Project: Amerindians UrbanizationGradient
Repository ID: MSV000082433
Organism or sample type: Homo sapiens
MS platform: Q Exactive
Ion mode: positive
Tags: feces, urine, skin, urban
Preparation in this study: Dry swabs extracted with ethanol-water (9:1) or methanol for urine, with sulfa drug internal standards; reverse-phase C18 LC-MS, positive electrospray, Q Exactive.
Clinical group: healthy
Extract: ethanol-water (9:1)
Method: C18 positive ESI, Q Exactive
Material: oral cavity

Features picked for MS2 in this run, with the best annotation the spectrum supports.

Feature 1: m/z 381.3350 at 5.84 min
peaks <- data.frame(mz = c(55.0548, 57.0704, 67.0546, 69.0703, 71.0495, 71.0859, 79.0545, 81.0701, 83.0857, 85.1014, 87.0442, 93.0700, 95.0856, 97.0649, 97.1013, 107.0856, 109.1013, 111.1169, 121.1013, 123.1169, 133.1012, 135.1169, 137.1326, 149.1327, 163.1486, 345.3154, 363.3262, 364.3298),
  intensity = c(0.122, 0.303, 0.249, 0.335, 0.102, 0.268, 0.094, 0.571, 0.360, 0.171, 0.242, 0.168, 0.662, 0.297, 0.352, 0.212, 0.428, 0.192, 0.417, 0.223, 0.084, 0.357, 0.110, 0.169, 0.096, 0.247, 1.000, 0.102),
  ann = c("C4H7+", "C4H9+", "C5H7+", "C5H9+", "C4H7O+", "C5H11+", "C6H7+", "C6H9+", "C6H11+", "C6H13+", NA, "C7H9+", "C7H11+", "C6H9O+", "C7H13+", "C8H11+", "C8H13+", "C8H15+", NA, "C9H15+", NA, NA, "C10H17+", "C11H17+", "C12H19+", "C24H41O+", "C24H43O2+", NA))
ID: Level 3: related to FA 18:2;O, with +C6H12 (+84.0939 Da). So [M+H]+ of C24H44O3. Likely change: C6H12 more (longer chain). The scaffold is a hypothesis.

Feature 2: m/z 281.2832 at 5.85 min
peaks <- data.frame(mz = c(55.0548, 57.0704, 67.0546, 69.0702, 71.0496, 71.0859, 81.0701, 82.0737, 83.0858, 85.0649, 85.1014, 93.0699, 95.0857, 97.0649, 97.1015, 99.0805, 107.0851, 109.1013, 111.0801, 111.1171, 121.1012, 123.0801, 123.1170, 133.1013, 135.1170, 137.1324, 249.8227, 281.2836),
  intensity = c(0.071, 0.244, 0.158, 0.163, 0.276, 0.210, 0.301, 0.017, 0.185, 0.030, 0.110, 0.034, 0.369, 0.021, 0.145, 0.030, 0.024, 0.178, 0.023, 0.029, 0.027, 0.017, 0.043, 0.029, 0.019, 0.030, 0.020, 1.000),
  ann = c("C4H7+", "C4H9+", "C5H7+", "C5H9+", "C4H7O+", "C5H11+", "C6H9+", NA, "C6H11+", "C5H9O+", "C6H13+", "C7H9+", "C7H11+", "C6H9O+", "C7H13+", "C6H11O+", "C8H11+", "C8H13+", "C7H11O+", "C8H15+", NA, NA, "C9H15+", NA, NA, "C10H17+", NA, "C19H37O+ (precursor)"))
ID: Ion formula C19H37O+; adduct and structure open.

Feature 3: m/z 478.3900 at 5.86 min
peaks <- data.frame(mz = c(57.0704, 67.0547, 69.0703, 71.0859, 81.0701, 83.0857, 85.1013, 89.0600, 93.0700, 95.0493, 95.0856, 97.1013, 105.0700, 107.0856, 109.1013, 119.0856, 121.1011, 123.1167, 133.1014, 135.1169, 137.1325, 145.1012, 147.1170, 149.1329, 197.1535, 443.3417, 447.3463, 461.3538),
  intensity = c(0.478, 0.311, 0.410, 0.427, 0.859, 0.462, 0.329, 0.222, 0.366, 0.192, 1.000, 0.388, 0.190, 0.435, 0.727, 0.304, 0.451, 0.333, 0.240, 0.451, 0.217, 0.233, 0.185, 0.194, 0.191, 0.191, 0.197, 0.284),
  ann = c("C4H9+", "C5H7+", "C5H9+", "C5H11+", "C6H9+", "C6H11+", "C6H13+", NA, "C7H9+", "C6H7O+", "C7H11+", "C7H13+", "C8H9+", "C8H11+", "C8H13+", "C9H11+", NA, "C9H15+", NA, NA, "C10H17+", "C11H13+", "C11H15+", "C11H17+", "C12H21O2+", NA, "C28H47O4+", NA))
ID: Ion C29H52NO4+, likely [M+NH4]+ of C29H48O4; structure open.

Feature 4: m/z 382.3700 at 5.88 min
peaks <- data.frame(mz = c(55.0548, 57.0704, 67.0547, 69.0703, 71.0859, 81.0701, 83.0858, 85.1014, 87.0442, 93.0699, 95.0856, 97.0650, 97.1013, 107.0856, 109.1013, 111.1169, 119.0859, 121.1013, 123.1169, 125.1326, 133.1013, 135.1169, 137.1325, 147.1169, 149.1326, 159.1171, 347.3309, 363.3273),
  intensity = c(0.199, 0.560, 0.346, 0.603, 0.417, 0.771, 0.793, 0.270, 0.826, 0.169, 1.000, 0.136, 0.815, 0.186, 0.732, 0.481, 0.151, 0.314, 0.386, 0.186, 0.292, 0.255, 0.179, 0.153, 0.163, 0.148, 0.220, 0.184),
  ann = c("C4H7+", "C4H9+", "C5H7+", "C5H9+", "C5H11+", "C6H9+", "C6H11+", "C6H13+", NA, "C7H9+", "C7H11+", "C6H9O+", "C7H13+", "C8H11+", "C8H13+", "C8H15+", NA, NA, "C9H15+", "C9H17+", NA, NA, "C10H17+", NA, "C11H17+", NA, "C24H43O+", NA))
ID: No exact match. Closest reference: FA 22:1 amide ([M+H]+ 338.3417), shifted by +44.0262 (+C2H4O). Likely C24H47NO2, observed as [M+H]+. The formula is firmer than the structure.

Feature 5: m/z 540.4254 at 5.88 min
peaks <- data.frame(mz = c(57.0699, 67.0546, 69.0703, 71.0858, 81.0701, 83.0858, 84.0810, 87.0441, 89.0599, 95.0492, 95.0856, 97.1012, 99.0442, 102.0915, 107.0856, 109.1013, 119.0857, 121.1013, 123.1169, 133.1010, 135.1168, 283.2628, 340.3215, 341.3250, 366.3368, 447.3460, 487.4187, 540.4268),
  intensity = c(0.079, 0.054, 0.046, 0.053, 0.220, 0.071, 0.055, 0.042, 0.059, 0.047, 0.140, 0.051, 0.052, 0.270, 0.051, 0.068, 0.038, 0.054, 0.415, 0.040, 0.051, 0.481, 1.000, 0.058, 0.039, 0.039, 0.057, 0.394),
  ann = c("C4H9+", "C5H7+", "C5H9+", "C5H11+", "C6H9+", "C6H11+", "C5H10N+", "C4H7O2+", NA, "C6H7O+", "C7H11+", "C7H13+", "C5H7O2+", "C5H12NO+", "C8H11+", "C8H13+", NA, NA, "C9H15+", NA, NA, "C18H35O2+", "C21H42NO2+", NA, NA, NA, NA, "C31H58NO6+ (precursor)"))
ID: Ion C31H58NO6+, likely [M+H]+ of C31H57NO6; structure open. Likely class: Fatty Acyls.
Structure candidates for C31H57NO6 [M+H]+, most likely first: 0.23 CCCCCCCCCCCCCCCC(=O)OCCN1C(C)(C)CC(OC(=O)CCC(=O)O)CC1(C)C (in silico); 0.77 not listed

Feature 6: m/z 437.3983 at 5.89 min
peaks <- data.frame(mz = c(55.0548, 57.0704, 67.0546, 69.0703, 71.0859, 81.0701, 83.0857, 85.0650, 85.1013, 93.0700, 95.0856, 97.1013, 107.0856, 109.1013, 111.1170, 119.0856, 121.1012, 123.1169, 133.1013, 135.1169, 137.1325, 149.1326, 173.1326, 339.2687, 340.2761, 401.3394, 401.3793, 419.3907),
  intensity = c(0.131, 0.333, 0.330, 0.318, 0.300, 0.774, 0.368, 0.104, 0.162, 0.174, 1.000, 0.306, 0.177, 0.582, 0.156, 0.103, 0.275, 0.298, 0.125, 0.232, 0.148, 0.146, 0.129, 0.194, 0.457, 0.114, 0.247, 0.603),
  ann = c("C4H7+", "C4H9+", "C5H7+", "C5H9+", "C5H11+", "C6H9+", "C6H11+", "C5H9O+", "C6H13+", "C7H9+", "C7H11+", "C7H13+", "C8H11+", "C8H13+", "C8H15+", "C9H11+", NA, "C9H15+", NA, NA, "C10H17+", "C11H17+", "C13H17+", NA, NA, NA, "C28H49O+", "C28H51O2+"))
ID: Ion formula C28H53O3+; adduct and structure open. Likely class: Fatty Acyls.

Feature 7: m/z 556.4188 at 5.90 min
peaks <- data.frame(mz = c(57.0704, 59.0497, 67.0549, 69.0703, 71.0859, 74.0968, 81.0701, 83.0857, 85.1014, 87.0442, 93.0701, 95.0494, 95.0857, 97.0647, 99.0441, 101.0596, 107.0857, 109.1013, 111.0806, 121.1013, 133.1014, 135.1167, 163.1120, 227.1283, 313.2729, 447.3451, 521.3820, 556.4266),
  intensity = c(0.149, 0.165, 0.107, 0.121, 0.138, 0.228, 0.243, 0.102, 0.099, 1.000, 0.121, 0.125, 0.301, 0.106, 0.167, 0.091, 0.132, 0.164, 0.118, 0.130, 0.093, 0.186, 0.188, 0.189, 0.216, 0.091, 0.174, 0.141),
  ann = c("C4H9+", "C3H7O+", "C5H7+", "C5H9+", "C5H11+", NA, "C6H9+", "C6H11+", "C6H13+", "C4H7O2+", "C7H9+", "C6H7O+", "C7H11+", "C6H9O+", "C5H7O2+", "C5H9O2+", "C8H11+", "C8H13+", "C7H11O+", NA, NA, NA, "C11H15O+", "C12H19O4+", "C19H37O3+", "C28H47O4+", "C31H53O6+", "C31H58NO7+ (precursor)"))
ID: Ion formula C31H58NO7+; adduct and structure open. Likely class: Glycerolipids.

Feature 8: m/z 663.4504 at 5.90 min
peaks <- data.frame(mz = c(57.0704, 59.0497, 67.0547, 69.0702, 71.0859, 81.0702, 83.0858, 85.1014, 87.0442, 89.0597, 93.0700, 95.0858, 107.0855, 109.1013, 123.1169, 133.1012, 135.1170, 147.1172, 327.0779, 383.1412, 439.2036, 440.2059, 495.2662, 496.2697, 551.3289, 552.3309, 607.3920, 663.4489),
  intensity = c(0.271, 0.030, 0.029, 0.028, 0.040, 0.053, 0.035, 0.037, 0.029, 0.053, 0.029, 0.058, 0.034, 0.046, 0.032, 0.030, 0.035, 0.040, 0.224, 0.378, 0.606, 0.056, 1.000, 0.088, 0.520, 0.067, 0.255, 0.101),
  ann = c(NA, NA, NA, NA, NA, NA, NA, NA, NA, NA, NA, NA, NA, NA, NA, NA, NA, NA, "C18H16O4P+", "C22H24O4P+", "C26H32O4P+", NA, "C30H40O4P+", NA, "C34H48O4P+", NA, "C38H56O4P+", "C42H64O4P+ (precursor)"))
ID: C42H63O4P, [M+H]+: Tris(2,4-di-tert-butylphenyl)phosphate or an isomer (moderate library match). CC(C)(C)c1ccc(OP(=O)(Oc2ccc(C(C)(C)C)cc2C(C)(C)C)Oc2ccc(C(C)(C)C)cc2C(C)(C)C)c(C(C)(C)C)c1. Compound class: Organic acids and derivatives / Organic phosphoric acids and derivatives.

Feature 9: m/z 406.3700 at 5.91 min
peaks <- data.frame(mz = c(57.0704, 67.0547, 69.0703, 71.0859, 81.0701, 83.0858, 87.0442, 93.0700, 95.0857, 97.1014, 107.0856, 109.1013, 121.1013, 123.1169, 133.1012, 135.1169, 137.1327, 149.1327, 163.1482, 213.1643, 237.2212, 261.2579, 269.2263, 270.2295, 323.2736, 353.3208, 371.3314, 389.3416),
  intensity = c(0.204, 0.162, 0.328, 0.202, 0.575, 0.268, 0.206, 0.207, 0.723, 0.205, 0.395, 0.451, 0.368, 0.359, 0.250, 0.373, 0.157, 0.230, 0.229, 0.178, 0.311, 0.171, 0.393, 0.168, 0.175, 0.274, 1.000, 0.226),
  ann = c("C4H9+", "C5H7+", "C5H9+", "C5H11+", "C6H9+", "C6H11+", "C4H7O2+", "C7H9+", "C7H11+", "C7H13+", "C8H11+", "C8H13+", NA, "C9H15+", NA, NA, "C10H17+", "C11H17+", "C12H19+", "C16H21+", "C16H29O+", "C19H33+", NA, NA, NA, "C26H41+", "C26H43O+", "C26H45O2+"))
ID: Ion C26H48NO2+, likely [M+NH4]+ of C26H44O2; structure open.

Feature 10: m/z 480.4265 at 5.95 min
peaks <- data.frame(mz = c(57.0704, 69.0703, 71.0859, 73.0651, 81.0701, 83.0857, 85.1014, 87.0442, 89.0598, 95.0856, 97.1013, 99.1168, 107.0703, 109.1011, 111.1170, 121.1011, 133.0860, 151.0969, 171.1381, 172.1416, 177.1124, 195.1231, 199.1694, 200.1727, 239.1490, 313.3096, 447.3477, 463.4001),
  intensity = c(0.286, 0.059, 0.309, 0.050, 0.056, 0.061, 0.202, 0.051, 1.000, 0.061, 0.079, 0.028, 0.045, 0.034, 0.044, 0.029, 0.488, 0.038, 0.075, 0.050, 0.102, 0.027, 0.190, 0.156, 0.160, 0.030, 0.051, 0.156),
  ann = c("C4H9+", "C5H9+", "C5H11+", "C4H9O+", "C6H9+", "C6H11+", "C6H13+", "C4H7O2+", NA, "C7H11+", "C7H13+", NA, "C4H11O3+", NA, "C8H15+", NA, NA, NA, "C10H19O2+", NA, NA, NA, "C12H23O2+", NA, "C10H23O6+", NA, NA, "C26H55O6+"))
ID: Ion C26H58NO6+, likely [M+NH4]+ of C26H54O6; structure open. Likely class: Organooxygen compounds.
Structure candidates for C26H54O6 [M+NH4]+, most likely first: 0.48 2-[2-[2-[2-(2-hexadecoxyethoxy)ethoxy]ethoxy]ethoxy]ethanol, CCCCCCCCCCCCCCCCOCCOCCOCCOCCOCCO; 0.52 not listed

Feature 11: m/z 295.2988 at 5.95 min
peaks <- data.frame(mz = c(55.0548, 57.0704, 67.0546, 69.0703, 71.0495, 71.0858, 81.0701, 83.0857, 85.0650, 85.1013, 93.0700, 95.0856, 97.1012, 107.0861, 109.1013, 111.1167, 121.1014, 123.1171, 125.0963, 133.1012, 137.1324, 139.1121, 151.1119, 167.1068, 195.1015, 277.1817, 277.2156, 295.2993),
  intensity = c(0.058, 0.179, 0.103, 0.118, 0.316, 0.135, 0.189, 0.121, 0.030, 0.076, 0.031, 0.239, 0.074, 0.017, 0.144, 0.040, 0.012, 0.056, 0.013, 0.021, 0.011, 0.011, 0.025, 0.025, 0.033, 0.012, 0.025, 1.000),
  ann = c("C4H7+", "C4H9+", "C5H7+", "C5H9+", "C4H7O+", "C5H11+", "C6H9+", "C6H11+", "C5H9O+", "C6H13+", "C7H9+", "C7H11+", "C7H13+", "C8H11+", "C8H13+", "C8H15+", NA, "C9H15+", "C8H13O+", NA, NA, NA, NA, NA, NA, NA, NA, "C20H39O+ (precursor)"))
ID: Tentative composition C20H39O+.

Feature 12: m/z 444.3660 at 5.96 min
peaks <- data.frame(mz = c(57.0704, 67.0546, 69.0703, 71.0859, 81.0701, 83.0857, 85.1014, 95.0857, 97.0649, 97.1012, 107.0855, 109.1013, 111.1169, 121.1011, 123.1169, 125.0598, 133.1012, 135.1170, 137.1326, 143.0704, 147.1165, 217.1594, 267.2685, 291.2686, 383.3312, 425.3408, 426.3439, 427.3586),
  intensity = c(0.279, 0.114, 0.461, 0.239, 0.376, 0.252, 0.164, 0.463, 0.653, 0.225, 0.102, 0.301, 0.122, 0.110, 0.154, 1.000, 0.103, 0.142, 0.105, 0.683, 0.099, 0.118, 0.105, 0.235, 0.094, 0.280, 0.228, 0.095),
  ann = c("C4H9+", "C5H7+", "C5H9+", "C5H11+", "C6H9+", "C6H11+", "C6H13+", "C7H11+", "C6H9O+", "C7H13+", "C8H11+", "C8H13+", "C8H15+", NA, "C9H15+", "C7H9O2+", NA, NA, "C10H17+", "C7H11O3+", "C11H15+", "C15H21O+", "C18H35O+", NA, NA, NA, NA, NA))
ID: Ion C25H50NO5+, likely [M+NH4]+ of C25H46O5; structure open.

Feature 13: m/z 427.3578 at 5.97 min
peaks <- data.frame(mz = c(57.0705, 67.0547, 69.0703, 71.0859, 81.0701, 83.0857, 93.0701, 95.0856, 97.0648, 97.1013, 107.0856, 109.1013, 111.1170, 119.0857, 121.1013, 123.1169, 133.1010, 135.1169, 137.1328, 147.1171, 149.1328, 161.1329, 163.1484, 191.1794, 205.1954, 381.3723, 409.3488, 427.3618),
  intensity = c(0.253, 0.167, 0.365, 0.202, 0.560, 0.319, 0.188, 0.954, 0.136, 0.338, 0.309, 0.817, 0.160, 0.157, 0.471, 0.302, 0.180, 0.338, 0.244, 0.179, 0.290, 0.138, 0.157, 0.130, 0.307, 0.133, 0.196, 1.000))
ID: Unassigned.

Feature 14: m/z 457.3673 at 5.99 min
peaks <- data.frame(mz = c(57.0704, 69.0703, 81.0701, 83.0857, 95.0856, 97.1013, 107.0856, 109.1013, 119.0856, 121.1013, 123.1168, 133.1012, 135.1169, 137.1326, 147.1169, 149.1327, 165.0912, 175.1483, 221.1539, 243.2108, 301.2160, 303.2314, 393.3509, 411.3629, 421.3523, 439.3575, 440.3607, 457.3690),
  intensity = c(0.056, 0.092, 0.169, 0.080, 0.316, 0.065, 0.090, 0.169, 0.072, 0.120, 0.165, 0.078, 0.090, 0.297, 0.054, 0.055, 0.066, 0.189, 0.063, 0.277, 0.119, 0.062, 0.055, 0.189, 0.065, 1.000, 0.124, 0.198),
  ann = c("C4H9+", "C5H9+", "C6H9+", "C6H11+", "C7H11+", NA, "C8H11+", "C8H13+", "C9H11+", NA, "C9H15+", NA, NA, "C10H17+", "C11H15+", "C11H17+", NA, "C13H19+", "C14H21O2+", "C18H27+", "C20H29O2+", NA, NA, NA, NA, "C30H47O2+", NA, "C30H49O3+ (precursor)"))
ID: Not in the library, but it fragments like 22-hydroxy-7-hopanone (CC(C)(O)C1CCC2(C)C1CCC1(C)C2CCC2C3(C)CCCC(C)(C)C3CC(=O)C21C) offset by +13.9793 = +O -H2. That gives C30H48O3 ([M+H]+). Treat the relationship as a lead only.

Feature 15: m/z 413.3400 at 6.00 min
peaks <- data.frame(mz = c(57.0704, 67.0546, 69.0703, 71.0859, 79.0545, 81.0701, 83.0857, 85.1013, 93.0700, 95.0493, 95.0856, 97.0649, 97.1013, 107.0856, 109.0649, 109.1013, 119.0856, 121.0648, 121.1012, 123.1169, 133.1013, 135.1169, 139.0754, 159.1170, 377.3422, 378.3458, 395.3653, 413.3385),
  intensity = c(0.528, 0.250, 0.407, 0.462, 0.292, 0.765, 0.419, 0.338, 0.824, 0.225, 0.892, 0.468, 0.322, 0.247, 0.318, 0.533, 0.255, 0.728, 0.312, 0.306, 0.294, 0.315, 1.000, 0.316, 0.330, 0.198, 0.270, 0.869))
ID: Unknown.

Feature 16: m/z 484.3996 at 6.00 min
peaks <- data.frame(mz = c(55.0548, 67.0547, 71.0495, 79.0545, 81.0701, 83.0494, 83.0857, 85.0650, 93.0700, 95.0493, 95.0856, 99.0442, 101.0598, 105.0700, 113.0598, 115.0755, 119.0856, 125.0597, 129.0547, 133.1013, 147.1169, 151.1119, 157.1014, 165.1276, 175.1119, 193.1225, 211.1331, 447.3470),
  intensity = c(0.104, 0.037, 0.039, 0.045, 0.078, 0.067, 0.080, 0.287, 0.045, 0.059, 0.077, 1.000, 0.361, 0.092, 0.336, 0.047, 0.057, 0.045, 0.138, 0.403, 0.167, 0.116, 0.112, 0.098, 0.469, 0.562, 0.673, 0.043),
  ann = c("C4H7+", NA, NA, "C6H7+", "C6H9+", "C5H7O+", "C6H11+", "C5H9O+", "C7H9+", "C6H7O+", "C7H11+", "C5H7O2+", "C5H9O2+", "C8H9+", "C6H9O2+", "C6H11O2+", "C9H11+", "C7H9O2+", "C6H9O3+", NA, "C11H15+", "C10H15O+", "C12H13+", "C11H17O+", "C12H15O+", "C12H17O2+", "C12H19O3+", NA))
ID: Ion C28H54NO5+, likely [M+NH4]+ of C28H50O5; structure open.

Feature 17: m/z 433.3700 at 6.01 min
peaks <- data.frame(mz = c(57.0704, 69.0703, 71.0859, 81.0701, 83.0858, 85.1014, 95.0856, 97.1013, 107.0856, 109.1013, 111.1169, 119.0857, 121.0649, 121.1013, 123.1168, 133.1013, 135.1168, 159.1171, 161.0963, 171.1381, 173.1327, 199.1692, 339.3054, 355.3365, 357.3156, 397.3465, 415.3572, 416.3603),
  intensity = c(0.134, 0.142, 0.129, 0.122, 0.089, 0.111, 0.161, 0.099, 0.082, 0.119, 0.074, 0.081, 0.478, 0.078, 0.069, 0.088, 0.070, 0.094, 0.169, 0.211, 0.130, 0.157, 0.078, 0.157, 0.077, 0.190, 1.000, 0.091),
  ann = c("C4H9+", "C5H9+", "C5H11+", "C6H9+", "C6H11+", "C6H13+", "C7H11+", "C7H13+", "C8H11+", "C8H13+", "C8H15+", "C9H11+", "C8H9O+", NA, "C9H15+", NA, NA, "C12H15+", "C11H13O+", "C10H19O2+", "C13H17+", "C12H23O2+", "C25H39+", "C26H43+", "C25H41O+", "C28H45O+", "C28H47O2+", NA))
ID: Tentative composition C28H49O3+. This ion alone may not settle the call.

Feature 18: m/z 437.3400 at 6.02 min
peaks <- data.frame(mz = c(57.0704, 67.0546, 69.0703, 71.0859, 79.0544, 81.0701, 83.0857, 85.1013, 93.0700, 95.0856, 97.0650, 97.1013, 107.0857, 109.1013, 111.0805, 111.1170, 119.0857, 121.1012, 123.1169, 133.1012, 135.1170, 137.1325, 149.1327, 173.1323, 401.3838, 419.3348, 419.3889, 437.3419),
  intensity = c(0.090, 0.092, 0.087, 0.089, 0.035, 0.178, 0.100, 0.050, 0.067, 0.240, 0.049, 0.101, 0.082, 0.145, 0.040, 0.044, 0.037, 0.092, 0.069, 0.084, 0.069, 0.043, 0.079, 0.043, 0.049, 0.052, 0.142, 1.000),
  ann = c("C4H9+", "C5H7+", "C5H9+", "C5H11+", "C6H7+", "C6H9+", "C6H11+", "C6H13+", "C7H9+", "C7H11+", "C6H9O+", "C7H13+", "C8H11+", "C8H13+", "C7H11O+", "C8H15+", "C9H11+", NA, "C9H15+", NA, NA, "C10H17+", "C11H17+", "C13H17+", NA, NA, NA, "C30H45O2+ (precursor)"))
ID: Ion formula C30H45O2+; adduct and structure open.

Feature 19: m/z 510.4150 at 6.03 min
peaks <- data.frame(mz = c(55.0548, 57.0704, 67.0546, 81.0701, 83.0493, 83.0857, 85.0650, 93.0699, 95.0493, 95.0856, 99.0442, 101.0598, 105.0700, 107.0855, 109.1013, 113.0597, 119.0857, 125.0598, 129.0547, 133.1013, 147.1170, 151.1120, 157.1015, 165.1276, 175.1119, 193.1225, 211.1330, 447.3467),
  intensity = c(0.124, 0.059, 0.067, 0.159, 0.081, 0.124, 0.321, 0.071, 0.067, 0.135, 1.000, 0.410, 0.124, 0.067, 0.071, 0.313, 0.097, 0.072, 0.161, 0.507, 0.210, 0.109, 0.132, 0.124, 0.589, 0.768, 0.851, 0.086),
  ann = c("C4H7+", "C4H9+", "C5H7+", "C6H9+", "C5H7O+", "C6H11+", "C5H9O+", "C7H9+", "C6H7O+", "C7H11+", "C5H7O2+", "C5H9O2+", "C8H9+", "C8H11+", "C8H13+", "C6H9O2+", "C9H11+", "C7H9O2+", "C6H9O3+", NA, "C11H15+", "C10H15O+", "C12H13+", "C11H17O+", "C12H15O+", "C12H17O2+", "C12H19O3+", "C28H47O4+"))
ID: Ion C30H56NO5+, likely [M+NH4]+ of C30H52O5; structure open.

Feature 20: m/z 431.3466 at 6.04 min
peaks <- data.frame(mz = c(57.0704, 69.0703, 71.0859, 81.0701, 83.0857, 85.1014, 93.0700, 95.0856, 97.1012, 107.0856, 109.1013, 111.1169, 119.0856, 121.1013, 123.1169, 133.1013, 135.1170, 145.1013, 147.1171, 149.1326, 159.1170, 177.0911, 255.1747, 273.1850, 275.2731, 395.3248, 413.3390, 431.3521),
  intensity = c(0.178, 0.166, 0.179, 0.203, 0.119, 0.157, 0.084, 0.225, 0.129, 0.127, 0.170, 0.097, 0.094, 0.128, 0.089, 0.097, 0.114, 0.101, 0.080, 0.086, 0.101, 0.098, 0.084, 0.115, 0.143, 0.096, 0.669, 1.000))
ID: No confident match or formula.
